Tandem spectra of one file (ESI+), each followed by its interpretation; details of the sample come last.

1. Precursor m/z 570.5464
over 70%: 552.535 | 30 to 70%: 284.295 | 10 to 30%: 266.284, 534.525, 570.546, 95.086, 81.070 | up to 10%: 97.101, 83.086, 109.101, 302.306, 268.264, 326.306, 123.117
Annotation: Ion C35H72NO4+, likely [M+H]+ of C35H71NO4; structure open. Likely class: Sphingolipids. RT = 12.4 min.
Annotated peaks: 81.070: C6H9+; 83.086: C6H11+; 95.086: C7H11+; 97.101: C7H13+; 109.101: C8H13+; 123.117: C9H15+; 266.284: C18H36N+; 268.264: C17H34NO+; 284.295: C18H38NO+; 302.306: C18H40NO2+; 326.306: C20H40NO2+; 534.525: C35H68NO2+; 552.535: C35H70NO3+; 570.546: C35H72NO4+ precursor

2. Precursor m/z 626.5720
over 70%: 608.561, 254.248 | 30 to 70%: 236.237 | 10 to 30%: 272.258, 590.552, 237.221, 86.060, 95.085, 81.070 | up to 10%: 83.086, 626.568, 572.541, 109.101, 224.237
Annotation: Lipid Cer 38:1;O4 (C38H75NO5, [M+H]+); chains and positions are not fixed. RT = 12.5 min.
Annotated peaks: 81.070: C6H9+; 83.086: C6H11+; 86.060: C4H8NO+; 95.085: C7H11+; 109.101: C8H13+; 224.237: C15H30N+; 236.237: C16H30N+; 237.221: C16H29O+; 254.248: C16H32NO+; 272.258: C16H34NO2+; 572.541: C38H70NO2+; 590.552: C38H72NO3+; 608.561: C38H74NO4+; 626.568: C38H76NO5+ precursor

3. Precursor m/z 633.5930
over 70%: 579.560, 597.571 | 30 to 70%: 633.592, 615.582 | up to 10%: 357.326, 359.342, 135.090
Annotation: Best ion formula, uncertain: C40H77N2O3+. RT = 12.5 min.
Annotated peaks: 579.560: C40H71N2+; 597.571: C40H73N2O+; 615.582: C40H75N2O2+; 633.592: C40H77N2O3+ precursor

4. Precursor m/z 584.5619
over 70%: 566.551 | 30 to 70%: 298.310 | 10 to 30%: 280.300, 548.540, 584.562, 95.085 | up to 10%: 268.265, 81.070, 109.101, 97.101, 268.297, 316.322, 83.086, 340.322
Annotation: Ion C36H74NO4+, likely [M+H]+ of C36H73NO4; structure open. RT = 12.7 min.
Annotated peaks: 81.070: C6H9+; 83.086: C6H11+; 95.085: C7H11+; 97.101: C7H13+; 109.101: C8H13+; 268.265: C17H34NO+; 280.300: C19H38N+; 298.310: C19H40NO+; 316.322: C19H42NO2+; 340.322: C21H42NO2+; 548.540: C36H70NO2+; 566.551: C36H72NO3+; 584.562: C36H74NO4+ precursor

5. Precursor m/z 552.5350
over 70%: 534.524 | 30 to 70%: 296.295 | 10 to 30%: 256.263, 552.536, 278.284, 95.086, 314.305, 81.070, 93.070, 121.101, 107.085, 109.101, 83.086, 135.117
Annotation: Ion C35H70NO3+, likely [M+H]+ of C35H69NO3; structure open. Likely class: Sphingolipids. RT = 12.8 min.
Annotated peaks: 81.070: C6H9+; 83.086: C6H11+; 93.070: C7H9+; 95.086: C7H11+; 107.085: C8H11+; 109.101: C8H13+; 121.101: C9H13+; 135.117: C10H15+; 256.263: C16H34NO+; 278.284: C19H36N+; 296.295: C19H38NO+; 314.305: C19H40NO2+; 534.524: C35H68NO2+; 552.536: C35H70NO3+ precursor

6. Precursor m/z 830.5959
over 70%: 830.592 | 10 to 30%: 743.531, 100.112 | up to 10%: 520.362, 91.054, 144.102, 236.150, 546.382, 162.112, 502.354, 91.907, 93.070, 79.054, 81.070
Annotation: Lipid: DGTS 42:11 (C52H79NO7, [M+H]+). Only the total of carbons and double bonds is known. RT = 13.0 min.
Annotated peaks: 79.054: C6H7+; 81.070: C6H9+; 91.054: C7H7+; 93.070: C7H9+; 100.112: C6H14N+; 144.102: C7H14NO2+; 162.112: C7H16NO3+; 236.150: C10H22NO5+; 502.354: C30H48NO5+; 520.362: C30H50NO6+; 546.382: C32H52NO6+; 743.531: C51H69NO3+•; 830.592: C52H80NO7+ precursor

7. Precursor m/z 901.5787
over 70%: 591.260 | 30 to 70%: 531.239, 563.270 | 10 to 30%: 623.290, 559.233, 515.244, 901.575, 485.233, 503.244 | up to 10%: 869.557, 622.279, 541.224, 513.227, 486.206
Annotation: Ion C56H77N4O6+, likely [M+H]+ of C56H76N4O6; structure open. Likely class: Tetrapyrroles and derivatives. RT = 13.0 min.
Annotated peaks: 531.239: C33H31N4O3+; 559.233: C34H31N4O4+; 563.270: C36H37NO5+•; 591.260: C35H35N4O5+; 623.290: C36H39N4O6+; 869.557: C55H73N4O5+; 901.575: C56H77N4O6+ precursor

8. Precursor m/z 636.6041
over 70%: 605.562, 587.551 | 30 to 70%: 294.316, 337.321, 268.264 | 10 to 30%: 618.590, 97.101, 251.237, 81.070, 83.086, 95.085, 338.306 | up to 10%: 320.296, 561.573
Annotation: Formula only (level 4): C39H77N3O3, [M+H]+. RT = 13.1 min.
Annotated peaks: 81.070: C6H9+; 83.086: C6H11+; 95.085: C7H11+; 97.101: C7H13+; 251.237: C17H31O+; 268.264: C17H34NO+; 294.316: C20H40N+; 320.296: C21H38NO+; 337.321: C21H41N2O+; 338.306: C21H40NO2+; 561.573: C37H73N2O+; 587.551: C38H71N2O2+; 605.562: C38H73N2O3+

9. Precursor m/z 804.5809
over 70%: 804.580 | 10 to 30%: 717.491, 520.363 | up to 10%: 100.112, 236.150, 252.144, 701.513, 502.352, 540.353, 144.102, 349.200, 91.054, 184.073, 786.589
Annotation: Fragments are those of a DGTS or DGTA betaine lipid. Mass fits DGTS 40:10, C50H77NO7, as [M+H]+. RT = 13.6 min.
Annotated peaks: 91.054: C7H7+; 100.112: C6H14N+; 144.102: C7H14NO2+; 236.150: C10H22NO5+; 252.144: C10H22NO6+; 349.200: C20H29O5+; 502.352: C30H48NO5+; 520.363: C30H50NO6+; 701.513: C46H69O5+; 804.580: C50H78NO7+ precursor

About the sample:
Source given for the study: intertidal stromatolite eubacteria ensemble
Instrument: Q Exactive
Preparation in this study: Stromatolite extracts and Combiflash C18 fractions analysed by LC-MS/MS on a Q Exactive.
Study design: Stromatolite samples from an intertidal pool were profiled by LC-MS/MS for natural products. Four subsamples (flags) were extracted, and one bulk extract was separated into C18 flash chromatography fractions.
Sample metadata: flag: 3; setting: intertidal pool; material: stromatolite
Study: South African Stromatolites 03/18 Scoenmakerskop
